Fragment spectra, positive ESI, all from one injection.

Scan(spectrum_id="F1", precursor_mz=249.1855, precursor_charge="1+", peaks={93.0705: (39, "C7H9+"), 95.0860: (78, "C7H11+"), 105.0705: (56, "C8H9+"), 107.0861: (105, "C8H11+"), 109.1017: (49, "C8H13+"), 119.0859: (88, "C9H11+"), 121.1015: (81, "C9H13+"), 131.0859: (56, "C10H11+"), 133.1014: (150, "C10H13+"), 143.0856: 52, 145.1015: (69, "C11H13+"), 147.1171: (100, "C11H15+"), 157.1013: 123, 159.1171: (54, "C12H15+ (loss of C4H10O2)"), 161.0964: (167, "C11H13O+ (loss of C5H12O)"), 161.1325: (67, "C12H17+ (loss of C4H8O2)"), 163.1482: (75, "C12H19+ (loss of C4H6O2)"), 165.1276: (45, "C11H17O+ (loss of C5H8O)"), 171.1171: (94, "C13H15+ (loss of C3H10O2)"), 173.1327: (92, "C13H17+ (loss of C3H8O2)"), 175.1120: (132, "C12H15O+ (loss of C4H10O)"), 175.1480: (46, "C13H19+ (loss of C3H6O2)"), 177.1279: (78, "C12H17O+ (loss of C4H8O)"), 177.1637: (49, "C13H21+ (loss of C3H4O2)"), 189.1274: (91, "C13H17O+ (loss of C3H8O)"), 189.1640: (134, "C14H21+ (loss of C2H4O2)"), 191.1067: (166, "C12H15O2+ (loss of C4H10)"), 203.1796: (86, "C15H23+ (loss of CH2O2)"), 206.1304: (354, "C13H18O2+•"), 207.1384: (40, "C13H19O2+ (loss of C3H6)"), 207.1739: 44, 213.1640: (216, "C16H21+ (loss of 2 H2O)"), 217.1233: 46, 217.1589: (826, "C15H21O+ (loss of CH4O)"), 231.1746: (146, "C16H23O+ (loss of H2O)"), 249.1852: (1000, "precursor")})
Annotation: The ion is C16H25O2+. (p = 1.00). RT 338 s.

Scan(spectrum_id="F2", precursor_mz=210.1856, precursor_charge="1+", peaks={83.0862: (267, "C6H11+"), 99.0446: 29, 111.1171: 27, 112.1204: 52, 128.1074: (903, "C7H14NO+ (loss of C6H10)"), 144.1375: 24, 159.1220: 24, 210.1855: (1000, "precursor")})
Annotation: The ion is C13H24NO+. (p = 1.00). RT 331 s.
Possible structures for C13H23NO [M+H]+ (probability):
  N,N-dicyclohexylformamide, O=CN(C1CCCCC1)C1CCCCC1 0.22
  N-cyclohexylcyclohexanecarboxamide, O=C(NC1CCCCC1)C1CCCCC1 0.05
  none of these 0.73

Scan(spectrum_id="F3", precursor_mz=414.2499, precursor_charge="1+", peaks={81.0709: (101, "C6H9+"), 87.0447: (343, "C4H7O2+"), 95.0866: (121, "C7H11+"), 107.0866: (100, "C8H11+"), 109.1018: (75, "C8H13+"), 117.0556: (151, "C5H9O3+"), 121.0658: (186, "C8H9O+"), 121.1018: (80, "C9H13+"), 145.1021: (84, "C11H13+"), 147.1177: (82, "C11H15+"), 163.0765: (167, "C10H11O2+"), 173.0967: (79, "C12H13O+"), 177.1276: (1000, "C12H17O+"), 203.1089: 118, 207.1022: (505, "C12H15O3+"), 217.1228: (104, "C14H17O2+"), 219.1388: (85, "C14H19O2+"), 231.1396: 91, 241.1230: 86, 245.1544: 80, 259.1720: 79, 263.1646: (647, "C16H23O3+"), 273.1484: 107, 287.1652: (90, "C18H23O3+"), 301.1451: (82, "C18H21O4+"), 301.1808: (89, "C19H25O3+"), 305.1742: 102, 315.1615: (89, "C19H23O4+ (loss of C2H13NO3)"), 319.1935: 110, 329.1789: 89, 333.1707: (93, "C19H25O5+ (loss of C2H11NO2)"), 337.1666: (80, "C18H25O6+ (loss of C3H11NO)"), 347.1861: (186, "C20H27O5+ (loss of CH9NO2)"), 365.1593: 97, 365.1981: (116, "C20H29O6+ (loss of CH7NO)"), 373.2020: 103})
Annotation: Likely formula C21H32O7 ([M+NH4]+, ion C21H36NO7+). (p = 0.96). RT 326 s.

Scan(spectrum_id="F4", precursor_mz=205.1591, precursor_charge="1+", peaks={81.0706: (46, "C6H9+"), 83.0860: (14, "C6H11+"), 91.0551: (20, "C7H7+"), 93.0706: (53, "C7H9+"), 95.0498: (15, "C6H7O+"), 95.0863: (53, "C7H11+"), 97.0653: (20, "C6H9O+"), 105.0704: (33, "C8H9+"), 107.0861: (66, "C8H11+ (loss of C6H10O)"), 109.0652: (28, "C7H9O+ (loss of C7H12)"), 109.1017: (97, "C8H13+ (loss of C6H8O)"), 111.0807: (48, "C7H11O+ (loss of C7H10)"), 117.0702: (18, "C9H9+ (loss of C5H12O)"), 119.0857: (34, "C9H11+ (loss of C5H10O)"), 121.0651: (46, "C8H9O+ (loss of C6H12)"), 121.1017: (129, "C9H13+ (loss of C5H8O)"), 123.0807: (34, "C8H11O+ (loss of C6H10)"), 123.1170: (17, "C9H15+ (loss of C5H6O)"), 131.0856: (36, "C10H11+ (loss of C4H10O)"), 133.1014: (27, "C10H13+ (loss of C4H8O)"), 135.0806: (198, "C9H11O+ (loss of C5H10)"), 135.1170: (46, "C10H15+ (loss of C4H6O)"), 143.0852: 13, 145.1015: (112, "C11H13+ (loss of C3H8O)"), 147.0804: 14, 147.1172: (25, "C11H15+ (loss of C3H6O)"), 149.0963: (88, "C10H13O+ (loss of C4H8)"), 149.1323: (22, "C11H17+ (loss of C3H4O)"), 159.1171: (35, "C12H15+ (loss of C2H6O)"), 162.1041: (66, "C11H14O+•"), 163.0754: 15, 163.1117: (72, "C11H15O+ (loss of C3H6)"), 177.1278: (24, "C12H17O+ (loss of C2H4)"), 177.1638: (21, "C13H21+ (loss of CO)"), 187.1486: (51, "C14H19+ (loss of H2O)"), 205.1590: (1000, "precursor")})
Annotation: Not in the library, but it fragments like Nootkatone (C=C(C)C1CCC2=CC(=O)CC(C)C2(C)C1) offset by -14.0157 = -CH2. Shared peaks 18, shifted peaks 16. So [M+H]+ of C14H20O. Suggests one CH2 fewer (demethylated form or lower homolog). The link is tentative. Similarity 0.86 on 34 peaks. RT 342 s.

Scan(spectrum_id="F5", precursor_mz=426.3417, precursor_charge="1+", peaks={85.1019: (185, "C6H13+"), 89.0604: (1000, "C4H9O2+"), 95.0862: (44, "C7H11+"), 105.0703: (53, "C8H9+"), 107.0860: (61, "C8H11+"), 109.1019: (45, "C8H13+"), 115.0762: (47, "C6H11O2+"), 129.0910: (47, "C7H13O2+"), 133.0861: (527, "C6H13O3+"), 149.0965: (60, "C10H13O+"), 161.0964: (83, "C11H13O+"), 177.1124: (168, "C8H17O4+"), 183.1173: (48, "C14H15+"), 195.1231: (50, "C8H19O5+"), 199.1490: (47, "C15H19+"), 201.1261: 46, 211.1484: (44, "C16H19+"), 215.2001: 59, 239.1461: 43, 243.1390: 42, 247.1699: 59, 255.1745: 48, 257.1535: 53, 259.2274: 49, 271.1690: 46, 283.1750: (218, "C12H27O7+"), 299.1652: 56, 313.1814: 44, 317.1743: 71, 331.1915: 58, 345.1712: 65, 349.2006: 47, 359.1850: 69, 377.1973: 69, 385.1972: 46, 409.3169: (183, "C21H45O7+ (loss of NH3)")})
Annotation: Likely formula C21H44O7 ([M+NH4]+, ion C21H48NO7+). Likely class: Organooxygen compounds. (p = 0.96). RT 338 s.
Possible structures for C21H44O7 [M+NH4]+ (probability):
  CCCCCCCCCOCCOCCOCCOCCOCCOCCO 0.27
  none of these 0.73

Scan(spectrum_id="F6", precursor_mz=540.4128, precursor_charge="1+", peaks={81.0706: (172, "C6H9+"), 87.0445: 31, 87.0810: 25, 91.0395: (190, "C3H7O3+"), 95.0864: 23, 97.0653: (104, "C6H9O+"), 99.0810: (342, "C6H11O+"), 101.0966: (110, "C6H13O+"), 103.0394: (48, "C4H7O3+"), 109.1018: 24, 115.0758: (413, "C6H11O2+"), 117.0555: 21, 117.0914: (181, "C6H13O2+"), 119.0861: 32, 121.1014: 26, 122.9327: 23, 123.0806: 39, 133.1016: 21, 145.0862: (507, "C7H13O3+"), 147.1017: 23, 157.1225: (1000, "C9H17O2+"), 159.0789: 24, 165.0900: 21, 173.1325: 20, 175.1332: (88, "C9H19O3+"), 175.1481: 28, 215.1648: (91, "C12H23O3+"), 233.1759: 29, 242.1314: 21, 251.1847: 32, 433.3165: 30, 439.0237: 21, 523.3869: 35})
Annotation: Likely formula C27H54O9 ([M+NH4]+, ion C27H58NO9+). (p = 0.93). RT 340 s.
Possible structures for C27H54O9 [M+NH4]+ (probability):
  C=CCOCC(C)OCC(C)OCC(C)OCC(C)OCC(C)OCC(C)OCC(C)OCC(C)O (in silico) 0.20
  none of these 0.80

Scan(spectrum_id="F7", precursor_mz=203.1434, precursor_charge="1+", peaks={78.9806: 11, 81.0703: 27, 82.9651: 10, 91.0547: (44, "C7H7+"), 93.0704: 14, 95.0861: 21, 97.0654: 13, 105.0704: (430, "C8H9+ (loss of C6H10O)"), 107.0859: 16, 109.1017: 26, 112.9093: 11, 117.0700: 24, 119.0859: (687, "C9H11+ (loss of C5H8O)"), 128.0622: 25, 129.0698: 15, 131.0859: (44, "C10H11+ (loss of C4H8O)"), 133.0652: (31, "C9H9O+ (loss of C5H10)"), 133.1015: (125, "C10H13+ (loss of C4H6O)"), 135.0806: 26, 141.0707: 12, 143.0857: (113, "C11H11+ (loss of C3H8O)"), 145.1016: (38, "C11H13+ (loss of C3H6O)"), 147.0807: (271, "C10H11O+ (loss of C4H8)"), 147.1170: (66, "C11H15+ (loss of C3H4O)"), 157.1012: (80, "C12H13+ (loss of C2H6O)"), 159.1174: (47, "C12H15+ (loss of C2H4O)"), 160.0881: 24, 161.0962: (174, "C11H13O+ (loss of C3H6)"), 161.1328: (382, "C12H17+ (loss of C2H2O)"), 174.1042: 21, 175.1122: (37, "C12H15O+ (loss of C2H4)"), 175.1483: (64, "C13H19+ (loss of CO)"), 185.1328: (97, "C14H17+ (loss of H2O)"), 188.1205: 20, 203.1434: (1000, "precursor")})
Annotation: The ion is C14H19O+. (p = 1.00). RT 335 s.

Scan(spectrum_id="F8", precursor_mz=336.2022, precursor_charge="1+", peaks={101.0239: (45, "C4H5O3+"), 111.0081: (43, "C5H3O3+"), 117.0551: (106, "C5H9O3+"), 119.0341: 21, 129.0186: (1000, "C5H5O4+"), 135.0653: 13, 135.1168: 12, 139.0029: 40, 143.0342: (339, "C6H7O4+"), 153.1278: 32, 157.0137: 34, 171.0293: 30, 185.0812: 729, 217.1074: (145, "C10H17O5+"), 232.0761: 41, 259.1534: 47})
Annotation: Likely formula C15H26O7 ([M+NH4]+, ion C15H30NO7+). (p = 1.00). RT 327 s.
Possible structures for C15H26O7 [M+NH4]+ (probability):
  CCCCOC(=O)CC(O)(CC(=O)OCCCC)C(=O)OC (in silico) 0.08
  CCCCOC(=O)CC(O)(CC(=O)OC)C(=O)OCCCC (in silico) 0.04
  none of these 0.88

Scan(spectrum_id="F9", precursor_mz=382.3163, precursor_charge="1+", peaks={95.0861: 40, 97.1018: (43, "C7H13+"), 101.0967: (62, "C6H13O+"), 107.0863: (48, "C8H11+"), 115.1122: (494, "C7H15O+"), 117.0914: (435, "C6H13O2+"), 133.1016: (51, "C10H13+"), 171.1172: (44, "C13H15+"), 173.1539: (1000, "C10H21O2+"), 175.1334: (76, "C9H19O3+"), 199.1119: 40, 213.1288: 40, 227.1428: 42, 231.1964: 68, 241.1217: 44, 245.1172: 43, 245.1549: 50, 255.1391: 63, 259.1704: 46, 273.1495: 87, 273.1853: 51, 287.1644: 82, 287.2014: 55, 301.2167: 46, 305.1749: 66, 315.1595: 82, 315.1964: 53, 319.1919: 42, 329.2115: 47, 333.1695: 112, 333.2073: 57, 341.1588: 42, 347.1855: 63, 347.2226: 130, 365.1972: 49, 365.2900: (245, "C19H41O6+ (loss of NH3)")})
Annotation: Likely formula C19H40O6 ([M+NH4]+, ion C19H44NO6+). (p = 0.98). RT 323 s.

Scan(spectrum_id="F10", precursor_mz=275.1646, precursor_charge="1+", peaks={93.0708: 37, 95.0861: (53, "C7H11+"), 105.0703: (42, "C8H9+"), 107.0862: (59, "C8H11+"), 119.0860: (46, "C9H11+"), 133.1016: (51, "C10H13+"), 135.0809: (44, "C9H11O+"), 135.1171: 38, 145.1013: (86, "C11H13+"), 155.0857: 35, 157.1015: (62, "C12H13+"), 159.0807: (57, "C11H11O+"), 159.1175: (65, "C12H15+"), 161.1333: 34, 169.1015: (41, "C13H13+"), 171.1169: 40, 173.0961: (117, "C12H13O+"), 173.1328: (55, "C13H17+"), 177.0918: (48, "C11H13O2+ (loss of C6H10O)"), 183.1176: (47, "C14H15+ (loss of C3H8O3)"), 185.0970: (42, "C13H13O+ (loss of C4H10O2)"), 187.1124: (72, "C13H15O+ (loss of C4H8O2)"), 187.1490: (94, "C14H19+ (loss of C3H4O3)"), 197.0972: (52, "C14H13O+ (loss of C3H10O2)"), 197.1326: (50, "C15H17+ (loss of C2H6O3)"), 200.1200: 79, 201.0920: (48, "C13H13O2+ (loss of C4H10O)"), 201.1280: (75, "C14H17O+ (loss of C3H6O2)"), 215.1082: (139, "C14H15O2+ (loss of C3H8O)"), 215.1434: (355, "C15H19O+ (loss of C2H4O2)"), 217.1229: 38, 243.0996: 44, 243.1383: (1000, "C16H19O2+ (loss of CH4O)"), 257.1548: (60, "C17H21O2+ (loss of H2O)"), 257.1902: 49, 275.1631: (229, "precursor")})
Annotation: The ion is C17H23O3+. (p = 1.00). RT 332 s.

Scan(spectrum_id="F11", precursor_mz=319.1754, precursor_charge="1+", peaks={101.0239: (56, "C4H5O3+"), 111.0081: (52, "C5H3O3+"), 119.0343: 38, 129.0185: (1000, "C5H5O4+"), 139.0028: 52, 143.0341: (294, "C6H7O4+"), 157.0134: 39, 171.0289: 23, 185.0811: (455, "C9H13O4+"), 217.1067: 25})
Annotation: Likely formula C15H26O7 ([M+H]+, ion C15H27O7+). (p = 1.00). RT 327 s.
Possible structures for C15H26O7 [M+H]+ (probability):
  CCCCOC(=O)CC(O)(CC(=O)OCCCC)C(=O)OC (in silico) 0.12
  CCCCOC(=O)CC(O)(CC(=O)OC)C(=O)OCCCC (in silico) 0.07
  CCCCOC(CC(=O)OC)(CC(=O)OCCC)C(=O)OC 0.03
  none of these 0.78

Scan(spectrum_id="F12", precursor_mz=223.1694, precursor_charge="1+", peaks={79.0550: (82, "C6H7+"), 81.0706: (158, "C6H9+"), 89.0605: 84, 91.0548: (79, "C7H7+"), 93.0707: (252, "C7H9+"), 95.0863: (177, "C7H11+"), 97.0656: (148, "C6H9O+"), 99.0810: (85, "C6H11O+"), 105.0705: (95, "C8H9+"), 107.0861: (581, "C8H11+"), 109.1019: (295, "C8H13+"), 111.0811: (94, "C7H11O+"), 119.0857: (132, "C9H11+"), 121.0653: (86, "C8H9O+"), 121.1017: (224, "C9H13+"), 123.0810: (101, "C8H11O+"), 125.0966: (551, "C8H13O+ (loss of C6H10O)"), 131.0861: 88, 133.1014: (220, "C10H13+ (loss of C4H10O2)"), 135.0812: (102, "C9H11O+ (loss of C5H12O)"), 135.1170: (305, "C10H15+ (loss of C4H8O2)"), 137.0963: (523, "C9H13O+ (loss of C5H10O)"), 145.1020: (193, "C11H13+ (loss of C3H10O2)"), 147.1172: (76, "C11H15+ (loss of C3H8O2)"), 149.0237: 236, 149.0961: (240, "C10H13O+ (loss of C4H10O)"), 149.1326: (139, "C11H17+ (loss of C3H6O2)"), 159.1172: (80, "C12H15+ (loss of C2H8O2)"), 163.1120: (495, "C11H15O+ (loss of C3H8O)"), 163.1487: (94, "C12H19+ (loss of C2H4O2)"), 167.1077: (126, "C10H15O2+ (loss of C4H8)"), 177.1647: (99, "C13H21+ (loss of CH2O2)"), 187.1485: (218, "C14H19+ (loss of 2 H2O)"), 191.1071: 120, 205.1590: (738, "C14H21O+ (loss of H2O)"), 223.1693: (1000, "precursor")})
Annotation: The ion is C14H23O2+. (p = 1.00). RT 337 s.

Scan(spectrum_id="F13", precursor_mz=282.1703, precursor_charge="1+", peaks={117.0701: 25, 145.1014: (318, "C11H13+"), 173.0963: (310, "C12H13O+"), 177.0912: (130, "C11H13O2+"), 205.1225: (1000, "C13H17O2+ (loss of C2H7NO2)"), 233.1174: (781, "C14H17O3+ (loss of CH7NO)"), 251.1278: 14, 265.1438: (42, "C15H21O4+ (loss of NH3)"), 282.1708: (11, "precursor")})
Annotation: The ion is C15H24NO4+. (p = 1.00). RT 325 s.

Scan(spectrum_id="F14", precursor_mz=375.2147, precursor_charge="1+", peaks={81.0707: (141, "C6H9+"), 95.0861: (179, "C7H11+"), 109.1018: (154, "C8H13+"), 119.0861: (219, "C9H11+"), 121.1015: (126, "C9H13+"), 123.0804: (122, "C8H11O+"), 125.0603: (138, "C7H9O2+"), 133.1015: (168, "C10H13+"), 135.0809: (170, "C9H11O+"), 157.1014: (143, "C12H13+"), 159.1175: (164, "C12H15+"), 171.1173: (130, "C13H15+"), 173.0971: (125, "C12H13O+"), 185.1327: (120, "C14H17+"), 197.1333: (173, "C15H17+"), 215.1439: (156, "C15H19O+"), 225.1289: (124, "C16H17O+"), 227.1061: 129, 227.1445: (146, "C16H19O+"), 241.1230: (137, "C16H17O2+"), 241.1593: (168, "C17H21O+"), 255.1382: (171, "C17H19O2+"), 269.1556: (130, "C18H21O2+"), 283.1331: 196, 283.1699: (296, "C19H23O2+ (loss of C3H8O3)"), 297.1512: (125, "C19H21O3+ (loss of C3H10O2)"), 297.1851: (348, "C20H25O2+ (loss of C2H6O3)"), 301.1792: 162, 315.1593: (149, "C19H23O4+ (loss of C3H8O)"), 315.1962: (253, "C20H27O3+ (loss of C2H4O2)"), 325.1434: 124, 325.1810: (271, "C21H25O3+ (loss of CH6O2)"), 343.1539: 219, 343.1914: (269, "C21H27O4+ (loss of CH4O)"), 357.2066: (223, "C22H29O4+ (loss of H2O)"), 375.2163: (1000, "precursor")})
Annotation: The ion is C22H31O5+. (p = 1.00). RT 330 s.

Scan(spectrum_id="F15", precursor_mz=233.1174, precursor_charge="1+", peaks={91.0549: 12, 105.0704: 19, 117.0703: (91, "C9H9+"), 121.0652: (46, "C8H9O+"), 131.0858: (19, "C10H11+"), 145.0650: 15, 145.1014: (344, "C11H13+ (loss of C3H4O3)"), 155.0858: (75, "C12H11+ (loss of C2H6O3)"), 159.1173: (12, "C12H15+ (loss of C2H2O3)"), 173.0964: (1000, "C12H13O+ (loss of C2H4O2)"), 177.0913: (306, "C11H13O2+ (loss of C3H4O)"), 187.1484: 13, 191.1075: (10, "C12H15O2+ (loss of C2H2O)"), 205.1226: (133, "C13H17O2+ (loss of CO)"), 215.1438: 12, 233.1175: (363, "precursor")})
Annotation: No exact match. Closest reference: Ibuprofen carboxy acid, CC(Cc1ccc(C(C)C(=O)O)cc1)C(=O)O ([M+H-H2O]+ 219.1016), shifted by +14.0157 (+CH2). (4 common, 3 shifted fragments) That gives C14H17O3+. Most simply one more CH2 (methylated form or homolog), position undetermined. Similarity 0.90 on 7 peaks. Possibly an in-source product of F13. RT 323 s.

Scan(spectrum_id="F16", precursor_mz=337.2005, precursor_charge="1+", peaks={81.0706: (107, "C6H9+"), 93.0704: (118, "C7H9+"), 95.0863: (118, "C7H11+"), 105.0703: (126, "C8H9+"), 107.0862: (152, "C8H11+"), 119.0864: (148, "C9H11+"), 121.1016: (106, "C9H13+"), 129.0913: (120, "C7H13O2+"), 131.0858: (108, "C10H11+"), 133.1017: (161, "C10H13+"), 145.1017: (136, "C11H13+"), 147.1163: 106, 157.1019: (172, "C12H13+"), 159.0808: (302, "C11H11O+"), 159.1171: (132, "C12H15+"), 171.1172: (164, "C13H15+"), 173.1331: (139, "C13H17+"), 185.0607: (102, "C12H9O2+"), 185.1328: (218, "C14H17+"), 189.1278: (154, "C13H17O+"), 199.1128: 104, 199.1488: (106, "C15H19+"), 203.1438: (268, "C14H19O+"), 213.1276: 230, 217.1223: (104, "C14H17O2+"), 227.1429: (465, "C16H19O+"), 231.1385: (289, "C15H19O2+"), 245.1551: (215, "C16H21O2+ (loss of C3H8O3)"), 255.1382: (1000, "C17H19O2+ (loss of C2H10O3)"), 259.1706: (134, "C17H23O2+ (loss of C2H6O3)"), 273.1497: (132, "C17H21O3+ (loss of C2H8O2)"), 287.1644: (156, "C18H23O3+ (loss of CH6O2)"), 301.2177: 123, 305.1395: 143, 305.1755: (434, "C18H25O4+ (loss of CH4O)"), 337.2000: (332, "precursor")})
Annotation: The ion is C19H29O5+. (p = 1.00). RT 338 s.

Scan(spectrum_id="F17", precursor_mz=482.3698, precursor_charge="1+", peaks={79.0549: 23, 81.0706: (116, "C6H9+"), 87.0448: 17, 93.0706: 15, 95.0860: 20, 97.0653: (80, "C6H9O+"), 99.0810: (303, "C6H11O+"), 101.0967: (87, "C6H13O+"), 105.0707: 14, 107.0860: 20, 109.1019: 17, 115.0758: (407, "C6H11O2+"), 117.0915: (138, "C6H13O2+"), 119.0861: 19, 121.1018: 21, 133.1016: 17, 145.1016: 15, 147.1170: 13, 157.1226: (1000, "C9H17O2+"), 159.1174: 16, 159.1383: 14, 173.0966: 13, 175.1119: 15, 175.1335: (73, "C9H19O3+"), 177.0918: 16, 183.1749: (75, "C12H23O+"), 187.1124: 22, 193.0857: 15, 199.1127: 15, 215.1454: 15, 215.1642: (74, "C12H23O3+"), 217.1234: 14, 233.1754: 29, 251.1865: 25, 433.1860: 30, 465.3441: (48, "C24H49O8+ (loss of NH3)")})
Annotation: Likely formula C24H48O8 ([M+NH4]+, ion C24H52NO8+). (p = 0.93). RT 322 s.

Scan(spectrum_id="F18", precursor_mz=470.3687, precursor_charge="1+", peaks={81.0707: (48, "C6H9+"), 83.0862: 31, 85.0654: 29, 85.1020: (152, "C6H13+"), 87.0447: (79, "C4H7O2+"), 89.0604: (1000, "C4H9O2+"), 90.0777: 25, 95.0859: (42, "C7H11+"), 97.1016: 29, 107.0861: (42, "C8H11+"), 117.0551: (92, "C5H9O3+"), 117.0915: (49, "C6H13O2+"), 121.1020: 30, 125.0958: 28, 127.1481: 26, 131.0708: (81, "C6H11O3+"), 133.0861: (525, "C6H13O3+"), 135.0805: (46, "C9H11O+"), 137.0964: 34, 149.0977: 31, 151.1123: (43, "C10H15O+"), 171.1756: 35, 173.0962: 32, 175.1123: (41, "C12H15O+"), 177.1124: (132, "C8H17O4+"), 195.0238: 25, 213.0928: 28, 215.1430: 39, 215.2011: (80, "C13H27O2+"), 217.1237: 29, 231.1385: 29, 283.1738: 45, 301.1796: 25, 327.2017: (124, "C14H31O8+"), 453.3394: 131})
Annotation: Likely formula C23H48O8 ([M+NH4]+, ion C23H52NO8+). (p = 0.96). RT 337 s.
Possible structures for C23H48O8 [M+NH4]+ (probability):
  CCCCCCCCCOCCOCCOCCOCCOCCOCCOCCO 0.61
  none of these 0.39

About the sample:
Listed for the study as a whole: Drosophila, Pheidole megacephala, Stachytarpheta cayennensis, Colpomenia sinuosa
Acquired on: Q Exactive
Preparation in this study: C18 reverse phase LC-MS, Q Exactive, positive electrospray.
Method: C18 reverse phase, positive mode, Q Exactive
Latitude and longitude as deposited: 21.63 N, 158.04 W
Extract: methanol (100%)
Material: seawater dissolved organic matter
Title: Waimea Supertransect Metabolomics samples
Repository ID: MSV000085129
